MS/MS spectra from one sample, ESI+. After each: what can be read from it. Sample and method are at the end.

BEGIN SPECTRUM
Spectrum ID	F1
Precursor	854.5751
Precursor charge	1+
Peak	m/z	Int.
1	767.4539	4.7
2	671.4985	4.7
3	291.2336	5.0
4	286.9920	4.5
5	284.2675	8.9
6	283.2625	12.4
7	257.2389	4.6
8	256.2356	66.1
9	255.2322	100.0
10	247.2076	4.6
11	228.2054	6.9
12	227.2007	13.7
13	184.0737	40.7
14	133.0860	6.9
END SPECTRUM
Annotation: No annotation. Eluted at 1036 s.

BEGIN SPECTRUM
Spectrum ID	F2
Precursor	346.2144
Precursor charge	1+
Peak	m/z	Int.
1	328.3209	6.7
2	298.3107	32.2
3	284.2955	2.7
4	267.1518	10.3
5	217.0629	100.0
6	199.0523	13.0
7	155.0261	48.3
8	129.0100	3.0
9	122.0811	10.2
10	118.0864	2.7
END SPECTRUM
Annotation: No annotation. Eluted at 417 s.

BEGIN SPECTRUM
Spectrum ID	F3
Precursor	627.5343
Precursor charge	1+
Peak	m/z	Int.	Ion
1	627.5362	37.2	C41H71O4+ precursor
2	395.3163	10.5	C24H43O4+
3	341.3055	100.0	C21H41O3+
4	203.1798	19.2	C15H23+
5	133.1014	20.3	C10H13+
6	131.0858	10.7	C10H11+
7	123.1171	11.9	C9H15+
8	119.0857	25.2	C9H11+
9	109.1012	22.5	C8H13+
10	105.0699	16.9	C8H9+
11	97.1011	12.3	C7H13+
12	95.0854	34.0	C7H11+
13	93.0698	13.6	C7H9+
14	91.0541	16.2	C7H7+
END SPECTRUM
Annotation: The ion is C41H71O4+. Class: Glycerolipids. Estimated probability 0.96. Eluted at 1076 s.

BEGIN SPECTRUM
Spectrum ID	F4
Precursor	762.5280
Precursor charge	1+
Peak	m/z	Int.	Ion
1	577.5200	100.0	C37H69O4+ (C3H8NO6P lost)
2	352.2839	4.2	C21H38NO3+
3	341.3062	5.7	C21H41O3+
4	311.2583	4.0
5	265.2539	4.5
6	237.2213	5.2	C16H29O+
7	184.0737	12.9
8	135.1170	5.7	C10H15+
9	123.1168	5.5	C9H15+
10	121.1011	4.0
11	111.1165	3.0
12	109.1011	5.9	C8H13+
13	97.1012	5.5	C7H13+
14	95.0853	10.5	C7H11+
END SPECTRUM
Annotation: PS 34:1, C40H76NO10P, [M+H]+; phosphatidylserine by its class-specific fragments. Eluted at 1091 s.

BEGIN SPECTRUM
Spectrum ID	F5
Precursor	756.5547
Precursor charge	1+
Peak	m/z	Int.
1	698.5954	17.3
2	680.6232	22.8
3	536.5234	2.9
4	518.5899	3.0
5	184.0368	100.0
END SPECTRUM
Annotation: Unknown. Eluted at 1059 s.

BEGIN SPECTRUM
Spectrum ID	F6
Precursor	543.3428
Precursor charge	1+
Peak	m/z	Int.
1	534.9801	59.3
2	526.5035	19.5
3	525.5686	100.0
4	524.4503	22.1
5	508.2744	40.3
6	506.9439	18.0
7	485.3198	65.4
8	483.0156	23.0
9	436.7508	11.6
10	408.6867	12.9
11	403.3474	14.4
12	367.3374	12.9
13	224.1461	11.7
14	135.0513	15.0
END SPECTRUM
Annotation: Unknown. Eluted at 469 s.

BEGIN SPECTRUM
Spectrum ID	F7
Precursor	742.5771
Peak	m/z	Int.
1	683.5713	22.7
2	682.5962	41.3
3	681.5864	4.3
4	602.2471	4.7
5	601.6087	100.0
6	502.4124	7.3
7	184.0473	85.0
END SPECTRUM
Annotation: No annotation. Eluted at 1233 s.

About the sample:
Organism: Homo sapiens
Mass spectrometer: LTQ Orbitrap Velos
Material: cultured cells (lipid extract)
Method: positive ion mode lipidomics, LC-MS/MS
Genotype: ZIKV NS4B expression
Strain: HEK293T cell line
Study: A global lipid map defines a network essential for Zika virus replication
